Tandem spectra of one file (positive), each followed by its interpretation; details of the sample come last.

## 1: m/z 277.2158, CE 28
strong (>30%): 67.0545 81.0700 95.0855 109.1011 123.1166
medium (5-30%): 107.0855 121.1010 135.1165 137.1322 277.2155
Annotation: Composition C18H29O2+; not identified further. Class: Fatty Acyls. May be an in-source fragment. (p = 1.00).
Fragment ions: 67.0545 C5H7+; 81.0700 C6H9+; 95.0855 C7H11+; 107.0855 C8H11+; 109.1011 C8H13+; 121.1010 C9H13+; 123.1166 C9H15+; 135.1165 C10H15+; 137.1322 C10H17+; 277.2155 C18H29O2+ precursor

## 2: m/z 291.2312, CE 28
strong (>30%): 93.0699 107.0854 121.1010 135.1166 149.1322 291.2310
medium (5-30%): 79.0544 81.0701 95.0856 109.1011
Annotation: Composition C19H31O2+; not identified further. Class: Fatty Acyls. (p = 1.00).
Fragment ions: 79.0544 C6H7+; 81.0701 C6H9+; 93.0699 C7H9+; 95.0856 C7H11+; 107.0854 C8H11+; 109.1011 C8H13+; 121.1010 C9H13+; 135.1166 C10H15+; 149.1322 C11H17+; 291.2310 C19H31O2+ precursor

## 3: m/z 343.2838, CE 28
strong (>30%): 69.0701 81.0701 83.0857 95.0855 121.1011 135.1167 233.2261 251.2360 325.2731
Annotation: [M+H]+ of MG 17:1, C20H38O4. (p = 0.93).
Fragment ions: 69.0701 C5H9+; 81.0701 C6H9+; 83.0857 C6H11+; 95.0855 C7H11+; 121.1011 C9H13+; 135.1167 C10H15+; 233.2261 C17H29+; 251.2360 C17H31O+; 325.2731 C20H37O3+

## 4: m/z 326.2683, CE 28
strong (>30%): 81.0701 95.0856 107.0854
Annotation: Composition C19H36NO3+; not identified further. (p = 0.99).
Fragment ions: 81.0701 C6H9+; 95.0856 C7H11+; 107.0854 C8H11+

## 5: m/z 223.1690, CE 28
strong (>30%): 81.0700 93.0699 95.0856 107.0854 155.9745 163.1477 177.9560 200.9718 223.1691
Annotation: Composition C14H23O2+; not identified further. (p = 0.98).
Fragment ions: 81.0700 C6H9+; 93.0699 C7H9+; 95.0856 C7H11+; 107.0854 C8H11+; 163.1477 C12H19+; 223.1691 C14H23O2+ precursor
Chance of each structure for C14H22O2 [M+H]+: 9Z-Dodecen-7-ynyl acetate, CCC=CC#CCCCCCCOC(C)=O: 0.11; methyl 4-(4-methylpent-3-enyl)cyclohex-3-ene-1-carboxylate, COC(=O)C1CC=C(CCC=C(C)C)CC1: 0.09; [1-ethenyl-2-(3-methylbut-2-enyl)cyclopentyl] acetate, C=CC1(OC(C)=O)CCCC1CC=C(C)C: 0.06; methyl 3-(4-methylpent-3-enyl)cyclohex-3-ene-1-carboxylate, COC(=O)C1CCC=C(CCC=C(C)C)C1: 0.06; other: 0.68

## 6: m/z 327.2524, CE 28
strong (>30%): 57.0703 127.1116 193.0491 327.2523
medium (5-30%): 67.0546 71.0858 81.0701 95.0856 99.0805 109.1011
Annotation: Composition C19H35O4+; not identified further. (p = 0.97).
Fragment ions: 57.0703 C4H9+; 67.0546 C5H7+; 71.0858 C5H11+; 81.0701 C6H9+; 95.0856 C7H11+; 99.0805 C6H11O+; 109.1011 C8H13+; 127.1116 C8H15O+; 327.2523 C19H35O4+ precursor

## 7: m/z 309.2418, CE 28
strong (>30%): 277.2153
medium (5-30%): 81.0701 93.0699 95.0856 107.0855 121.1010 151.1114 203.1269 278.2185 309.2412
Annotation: Composition C19H33O3+; not identified further. Class: Fatty Acyls. (p = 1.00).
Fragment ions: 81.0701 C6H9+; 93.0699 C7H9+; 95.0856 C7H11+; 107.0855 C8H11+; 121.1010 C9H13+; 151.1114 C10H15O+; 277.2153 C18H29O2+; 309.2412 C19H33O3+ precursor

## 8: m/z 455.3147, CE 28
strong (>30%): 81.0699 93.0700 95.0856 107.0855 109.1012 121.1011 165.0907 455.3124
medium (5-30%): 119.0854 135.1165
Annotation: Composition C29H43O4+; not identified further. (p = 0.95).
Fragment ions: 81.0699 C6H9+; 93.0700 C7H9+; 95.0856 C7H11+; 107.0855 C8H11+; 109.1012 C8H13+; 119.0854 C9H11+; 121.1011 C9H13+; 135.1165 C10H15+; 165.0907 C10H13O2+; 455.3124 C29H43O4+ precursor

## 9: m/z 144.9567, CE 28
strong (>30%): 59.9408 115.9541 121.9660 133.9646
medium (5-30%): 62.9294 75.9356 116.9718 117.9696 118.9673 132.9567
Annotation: No confident match or formula.

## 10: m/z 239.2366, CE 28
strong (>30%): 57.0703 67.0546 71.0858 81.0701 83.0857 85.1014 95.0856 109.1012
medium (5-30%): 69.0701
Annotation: Composition C16H31O+; not identified further. (p = 1.00).
Fragment ions: 57.0703 C4H9+; 67.0546 C5H7+; 69.0701 C5H9+; 71.0858 C5H11+; 81.0701 C6H9+; 83.0857 C6H11+; 85.1014 C6H13+; 95.0856 C7H11+; 109.1012 C8H13+

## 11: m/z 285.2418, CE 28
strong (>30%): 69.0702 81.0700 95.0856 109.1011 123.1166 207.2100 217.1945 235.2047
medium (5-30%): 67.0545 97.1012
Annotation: Composition C17H33O3+; not identified further. (p = 1.00).
Fragment ions: 67.0545 C5H7+; 69.0702 C5H9+; 81.0700 C6H9+; 95.0856 C7H11+; 97.1012 C7H13+; 109.1011 C8H13+; 123.1166 C9H15+; 207.2100 C15H27+; 217.1945 C16H25+; 235.2047 C16H27O+

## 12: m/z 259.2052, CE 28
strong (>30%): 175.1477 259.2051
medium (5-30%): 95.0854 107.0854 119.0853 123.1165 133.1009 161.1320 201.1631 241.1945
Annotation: Composition C18H27O+; not identified further. (p = 1.00).
Fragment ions: 95.0854 C7H11+; 107.0854 C8H11+; 119.0853 C9H11+; 123.1165 C9H15+; 133.1009 C10H13+; 161.1320 C12H17+; 175.1477 C13H19+; 201.1631 C15H21+; 241.1945 C18H25+; 259.2051 C18H27O+ precursor

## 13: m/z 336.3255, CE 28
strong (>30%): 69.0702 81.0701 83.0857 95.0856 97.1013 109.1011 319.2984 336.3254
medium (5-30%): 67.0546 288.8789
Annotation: Composition C22H42NO+; not identified further. (p = 0.96).
Fragment ions: 67.0546 C5H7+; 69.0702 C5H9+; 81.0701 C6H9+; 83.0857 C6H11+; 95.0856 C7H11+; 97.1013 C7H13+; 109.1011 C8H13+; 319.2984 C22H39O+; 336.3254 C22H42NO+ precursor

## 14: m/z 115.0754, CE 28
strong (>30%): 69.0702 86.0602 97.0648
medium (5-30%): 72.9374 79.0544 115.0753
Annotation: Ion C6H11O2+, likely [M+H]+ of C6H10O2; structure open. (p = 0.98).
Fragment ions: 69.0702 C5H9+; 79.0544 C6H7+; 97.0648 C6H9O+; 115.0753 C6H11O2+ precursor
Chance of each structure for C6H10O2 [M+H]+: 2-hydroxycyclohexan-1-one, O=C1CCCCC1O: 0.04; Adipaldehyde, O=CCCCCC=O: 0.04; Hexane-2,5-dione, CC(=O)CCC(C)=O: 0.03; other: 0.89

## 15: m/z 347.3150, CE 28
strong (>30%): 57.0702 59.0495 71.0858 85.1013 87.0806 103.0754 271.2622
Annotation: Ion C20H43O4+, likely [M+H]+ of C20H42O4; structure open. Class: Organooxygen compounds. (p = 0.95).
Fragment ions: 57.0702 C4H9+; 59.0495 C3H7O+; 71.0858 C5H11+; 85.1013 C6H13+; 87.0806 C5H11O+; 103.0754 C5H11O2+; 271.2622 C17H35O2+

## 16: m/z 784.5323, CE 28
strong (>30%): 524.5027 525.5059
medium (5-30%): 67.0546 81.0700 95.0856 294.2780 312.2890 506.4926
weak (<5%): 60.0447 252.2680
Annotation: Ion C39H79NO12P+, likely [M+H]+ of C39H78NO12P; structure open. Class: Sphingolipids. (p = 0.93).
Fragment ions: 60.0447 C2H6NO+; 67.0546 C5H7+; 81.0700 C6H9+; 95.0856 C7H11+; 252.2680 C17H34N+; 312.2890 C19H38NO2+; 506.4926 C33H64NO2+; 524.5027 C33H66NO3+

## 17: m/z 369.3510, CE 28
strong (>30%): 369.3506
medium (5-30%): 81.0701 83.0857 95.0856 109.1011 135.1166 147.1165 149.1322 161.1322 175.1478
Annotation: Level 4: C27H45+.
Fragment ions: 81.0701 C6H9+; 83.0857 C6H11+; 95.0856 C7H11+; 109.1011 C8H13+; 135.1166 C10H15+; 147.1165 C11H15+; 149.1322 C11H17+; 161.1322 C12H17+; 175.1478 C13H19+; 369.3506 C27H45+ precursor

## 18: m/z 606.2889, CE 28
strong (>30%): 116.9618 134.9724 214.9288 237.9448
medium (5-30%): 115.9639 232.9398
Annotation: Unknown.

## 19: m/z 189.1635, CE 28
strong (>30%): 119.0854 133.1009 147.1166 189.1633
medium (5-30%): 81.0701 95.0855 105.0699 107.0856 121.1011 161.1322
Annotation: Composition C14H21+; not identified further. (p = 1.00).
Fragment ions: 81.0701 C6H9+; 95.0855 C7H11+; 105.0699 C8H9+; 107.0856 C8H11+; 119.0854 C9H11+; 121.1011 C9H13+; 133.1009 C10H13+; 147.1166 C11H15+; 161.1322 C12H17+; 189.1633 C14H21+ precursor

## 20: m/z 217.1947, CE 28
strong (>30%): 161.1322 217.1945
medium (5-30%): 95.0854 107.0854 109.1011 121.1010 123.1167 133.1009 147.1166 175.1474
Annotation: Composition C16H25+; not identified further. (p = 1.00).
Fragment ions: 95.0854 C7H11+; 107.0854 C8H11+; 109.1011 C8H13+; 121.1010 C9H13+; 123.1167 C9H15+; 133.1009 C10H13+; 147.1166 C11H15+; 161.1322 C12H17+; 175.1474 C13H19+; 217.1945 C16H25+ precursor

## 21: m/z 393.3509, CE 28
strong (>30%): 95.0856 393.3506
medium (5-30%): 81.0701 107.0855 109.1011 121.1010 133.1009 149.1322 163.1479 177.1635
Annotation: Ion formula probably C29H45+. (p = 0.86).
Fragment ions: 81.0701 C6H9+; 95.0856 C7H11+; 107.0855 C8H11+; 109.1011 C8H13+; 121.1010 C9H13+; 133.1009 C10H13+; 149.1322 C11H17+; 163.1479 C12H19+; 177.1635 C13H21+; 393.3506 C29H45+ precursor

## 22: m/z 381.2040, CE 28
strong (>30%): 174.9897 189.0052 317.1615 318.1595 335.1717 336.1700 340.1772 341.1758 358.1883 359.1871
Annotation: Not annotated.

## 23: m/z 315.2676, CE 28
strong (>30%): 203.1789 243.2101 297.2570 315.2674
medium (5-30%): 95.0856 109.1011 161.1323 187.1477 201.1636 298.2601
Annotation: Composition C22H35O+; not identified further. Class: Steroids and steroid derivatives. (p = 1.00).
Fragment ions: 95.0856 C7H11+; 109.1011 C8H13+; 161.1323 C12H17+; 187.1477 C14H19+; 201.1636 C15H21+; 203.1789 C15H23+; 243.2101 C18H27+; 297.2570 C22H33+; 315.2674 C22H35O+ precursor

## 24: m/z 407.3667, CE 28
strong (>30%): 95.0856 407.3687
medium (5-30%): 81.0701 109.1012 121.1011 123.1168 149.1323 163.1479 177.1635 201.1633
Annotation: Composition C30H47+; not identified further. (p = 0.97).
Fragment ions: 81.0701 C6H9+; 95.0856 C7H11+; 109.1012 C8H13+; 121.1011 C9H13+; 123.1168 C9H15+; 149.1323 C11H17+; 163.1479 C12H19+; 177.1635 C13H21+; 201.1633 C15H21+; 407.3687 C30H47+ precursor

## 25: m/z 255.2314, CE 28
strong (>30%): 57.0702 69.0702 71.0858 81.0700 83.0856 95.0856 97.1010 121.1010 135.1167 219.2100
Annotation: Composition C16H31O2+; not identified further. Class: Fatty Acyls. (p = 1.00).
Fragment ions: 57.0702 C4H9+; 69.0702 C5H9+; 71.0858 C5H11+; 81.0700 C6H9+; 83.0856 C6H11+; 95.0856 C7H11+; 97.1010 C7H13+; 121.1010 C9H13+; 135.1167 C10H15+; 219.2100 C16H27+

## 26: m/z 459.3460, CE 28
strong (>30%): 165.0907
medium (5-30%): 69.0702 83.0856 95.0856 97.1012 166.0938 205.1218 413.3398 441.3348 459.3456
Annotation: Composition C29H47O4+; not identified further. Class: Prenol lipids. (p = 1.00).
Fragment ions: 69.0702 C5H9+; 83.0856 C6H11+; 95.0856 C7H11+; 97.1012 C7H13+; 165.0907 C10H13O2+; 205.1218 C13H17O2+; 441.3348 C29H45O3+; 459.3456 C29H47O4+ precursor

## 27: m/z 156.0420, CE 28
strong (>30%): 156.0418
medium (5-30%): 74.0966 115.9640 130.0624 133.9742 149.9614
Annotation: No annotation.

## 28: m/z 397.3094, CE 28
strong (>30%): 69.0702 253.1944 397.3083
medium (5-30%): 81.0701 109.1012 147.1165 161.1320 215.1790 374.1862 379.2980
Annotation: Composition C27H41O2+; not identified further. (p = 1.00).
Fragment ions: 69.0702 C5H9+; 81.0701 C6H9+; 109.1012 C8H13+; 147.1165 C11H15+; 161.1320 C12H17+; 215.1790 C16H23+; 253.1944 C19H25+; 397.3083 C27H41O2+ precursor
Chance of each structure: diosgenin, CC1CCC2(OC1)OC1CC3C4CC=C5CC(O)CCC5(C)C4CCC3(C)C1C2C as [M+H-H2O]+: 0.47; CC1CCC2(OC1)OC1CC3C4=CC=C5CCCCC5(C)C4CCC3(C)C1C2C as [M+H]+ (in silico): 0.05; other: 0.48

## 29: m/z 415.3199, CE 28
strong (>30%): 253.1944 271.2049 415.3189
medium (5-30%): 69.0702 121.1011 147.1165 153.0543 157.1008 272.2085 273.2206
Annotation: Level 3: C27H42O3 | [M+H]+ | diosgenin or isomer | C12CC=C3CC(O)CCC3(C)C1CCC1(C)C2CC2OC3(CCC(C)CO3)C(C)C21. Class: Prenol lipids.
Fragment ions: 69.0702 C5H9+; 121.1011 C9H13+; 147.1165 C11H15+; 157.1008 C12H13+; 253.1944 C19H25+; 271.2049 C19H27O+; 415.3189 C27H43O3+ precursor

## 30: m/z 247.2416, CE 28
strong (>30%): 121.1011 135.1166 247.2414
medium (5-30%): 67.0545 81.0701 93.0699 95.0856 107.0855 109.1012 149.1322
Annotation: Composition C18H31+; not identified further. (p = 1.00).
Fragment ions: 67.0545 C5H7+; 81.0701 C6H9+; 93.0699 C7H9+; 95.0856 C7H11+; 107.0855 C8H11+; 109.1012 C8H13+; 121.1011 C9H13+; 135.1166 C10H15+; 149.1322 C11H17+; 247.2414 C18H31+ precursor
